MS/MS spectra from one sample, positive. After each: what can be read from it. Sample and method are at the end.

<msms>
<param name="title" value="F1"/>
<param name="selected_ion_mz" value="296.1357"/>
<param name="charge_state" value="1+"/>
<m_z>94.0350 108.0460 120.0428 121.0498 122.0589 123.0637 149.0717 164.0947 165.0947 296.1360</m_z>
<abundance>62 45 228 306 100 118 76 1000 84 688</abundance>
<assignment>"" "" "C7H6NO+" "" "C7H8NO+" "C4H11O4+" "C8H9N2O+" "" "" "C12H18N5O4+ (precursor)"</assignment>
</msms>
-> Level 2: N6,N6-Dimethyladenosine | C12H17N5O4 | [M+H]+ | C1(O)C(O)C(CO)OC1n1cnc2c(N(C)C)ncnc21. Retention 4.7 min.

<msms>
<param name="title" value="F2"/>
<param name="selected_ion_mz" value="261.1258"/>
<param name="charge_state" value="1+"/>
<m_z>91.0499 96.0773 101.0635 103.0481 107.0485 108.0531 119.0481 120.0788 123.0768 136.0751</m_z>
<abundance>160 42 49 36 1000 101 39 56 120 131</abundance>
<assignment>"C2H7N2O2+" "" "" "" "C7H7O+" "" "" "C8H10N+" "C3H11N2O3+" "C8H10NO+"</assignment>
</msms>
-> [M+H]+ of C14H16N2O3: cyclo(tyrosyl-prolyl), O=C1NC(Cc2ccc(O)cc2)C(=O)N2CCCC12, or an isomer much like it. Class: Carboxylic acids and derivatives. Retention 5.4 min.
Chance of each structure for C14H16N2O3 [M+H]+: 0.96 cyclo(tyrosyl-prolyl), O=C1NC(Cc2ccc(O)cc2)C(=O)N2CCCC12; 0.04 other

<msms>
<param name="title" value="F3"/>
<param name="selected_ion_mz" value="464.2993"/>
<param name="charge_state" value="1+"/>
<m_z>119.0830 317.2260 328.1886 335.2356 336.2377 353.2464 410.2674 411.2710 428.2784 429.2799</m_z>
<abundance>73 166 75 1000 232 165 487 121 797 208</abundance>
<assignment>"" "C24H29+" "" "C24H31O+" "" "C24H33O2+" "C26H36NO3+ (loss of 3 H2O)" "" "C26H38NO4+ (loss of 2 H2O)" ""</assignment>
</msms>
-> Ion C26H42NO6+, likely [M+H]+ of C26H41NO6; structure open. Class: Steroids and steroid derivatives. Retention 14.2 min.
Chance of each structure for C26H41NO6 [M+H]+: 0.13 7-oxo-glycodeoxycholate, CC(CCC(=O)NCC(=O)O)C1CCC2C3C(=O)CC4CC(O)CCC4(C)C3CC(O)C12C; 0.87 other

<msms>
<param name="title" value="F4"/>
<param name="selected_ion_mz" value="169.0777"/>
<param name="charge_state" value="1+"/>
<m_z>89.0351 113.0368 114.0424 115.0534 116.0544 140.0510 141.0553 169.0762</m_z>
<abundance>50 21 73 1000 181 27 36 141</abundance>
<assignment>"" "" "" "C9H7+ (loss of C2H2N2)" "" "" "" "C11H9N2+ (precursor)"</assignment>
</msms>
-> Ion C11H9N2+, likely [M+H]+ of C11H8N2; structure open. Class: Indoles and derivatives. Retention 6.4 min.
Chance of each structure for C11H8N2 [M+H]+: 0.06 Norharman, c1ccc2c(c1)[nH]c1cnccc12; 0.05 Carboline, c1ccc2c(c1)[nH]c1ncccc12; 0.89 other

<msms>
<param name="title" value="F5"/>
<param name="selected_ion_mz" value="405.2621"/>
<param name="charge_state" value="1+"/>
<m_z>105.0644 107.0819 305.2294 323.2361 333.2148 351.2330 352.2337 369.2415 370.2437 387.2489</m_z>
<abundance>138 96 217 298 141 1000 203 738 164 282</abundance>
<assignment>"" "" "C16H33O5+" "C23H31O+ (loss of CH6O4)" "" "C24H31O2+ (loss of 3 H2O)" "" "C24H33O3+ (loss of 2 H2O)" "" "C24H35O4+ (loss of H2O)"</assignment>
</msms>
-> C24H36O5, [M+H]+: 3a-7,12-diketo-cholanic-acid or an isomer (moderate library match). CC(CCC(=O)O)C1CCC2C3C(=O)CC4CC(O)CCC4(C)C3CC(=O)C12C Alternative with the same formula: CC(CCC(=O)O)C1CCC2C3C(=O)C(=O)C4CC(O)CCC4(C)C3CCC12C. (Lipids and lipid-like molecules > Steroids and steroid derivatives). Retention 14.0 min.

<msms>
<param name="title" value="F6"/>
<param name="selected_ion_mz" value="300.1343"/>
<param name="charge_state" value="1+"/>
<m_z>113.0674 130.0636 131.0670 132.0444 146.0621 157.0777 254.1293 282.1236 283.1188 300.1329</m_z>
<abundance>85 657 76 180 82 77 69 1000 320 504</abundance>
<assignment>"" "C9H8N+" "" "C8H6NO+" "" "" "C15H16N3O+ (loss of CH2O2)" "C16H16N3O2+ (loss of H2O)" "" "C16H18N3O3+ (precursor)"</assignment>
</msms>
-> Ion C16H18N3O3+, likely [M+H]+ of C16H17N3O3; structure open. Retention 7.5 min.
Chance of each structure for C16H17N3O3 [M+H]+: 0.48 O=C1C2CC3(O)c4ccccc4NC3N2C(=O)C2CCCN12; 0.52 other

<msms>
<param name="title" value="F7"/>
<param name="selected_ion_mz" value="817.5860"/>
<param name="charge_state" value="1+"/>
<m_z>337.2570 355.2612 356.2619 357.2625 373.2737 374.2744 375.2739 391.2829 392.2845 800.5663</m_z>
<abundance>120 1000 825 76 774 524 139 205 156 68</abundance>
<assignment>"C17H37O6+" "C24H35O2+" "" "" "C24H37O3+" "" "C20H39O6+" "C24H39O4+" "" ""</assignment>
</msms>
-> The ion is C48H81O10+. Retention 13.6 min.
Chance of each structure for C24H40O5 [2M+H]+: 0.30 cholic acid, CC(CCC(=O)O)C1CCC2C3C(O)CC4CC(O)CCC4(C)C3CC(O)C12C; 0.70 other

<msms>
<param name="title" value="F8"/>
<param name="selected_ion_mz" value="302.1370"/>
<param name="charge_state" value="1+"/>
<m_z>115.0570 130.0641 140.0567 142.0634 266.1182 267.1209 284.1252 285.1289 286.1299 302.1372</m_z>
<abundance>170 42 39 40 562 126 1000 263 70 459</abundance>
<assignment>"" "C9H8N+" "" "C10H8N+" "C17H16NO2+ (loss of 2 H2O)" "" "C17H18NO3+ (loss of H2O)" "" "" "C17H20NO4+ (precursor)"</assignment>
</msms>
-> The ion is C17H20NO4+. Retention 12.7 min.
Chance of each structure for C17H19NO4 [M+H]+: 0.10 Oxymorphone, CN1CCC23c4c5ccc(O)c4OC2C(=O)CCC3(O)C1C5; 0.08 14-Hydroxymorphine, CN1CCC23c4c5ccc(O)c4OC2C(O)C=CC3(O)C1C5; 0.82 other

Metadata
Sample origin: Bacteria (unidentified marine isolate)
Mass spectrometer: micrOTOF-Q II
Study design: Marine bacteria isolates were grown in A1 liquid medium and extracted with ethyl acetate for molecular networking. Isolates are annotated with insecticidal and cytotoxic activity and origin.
Sample: medium: A1 liquid medium; insecticidal activity class: C; method: C18 reverse phase, ESI positive, micrOTOF-Q II; extract: ethyl acetate; material: bacterial culture extract
Project: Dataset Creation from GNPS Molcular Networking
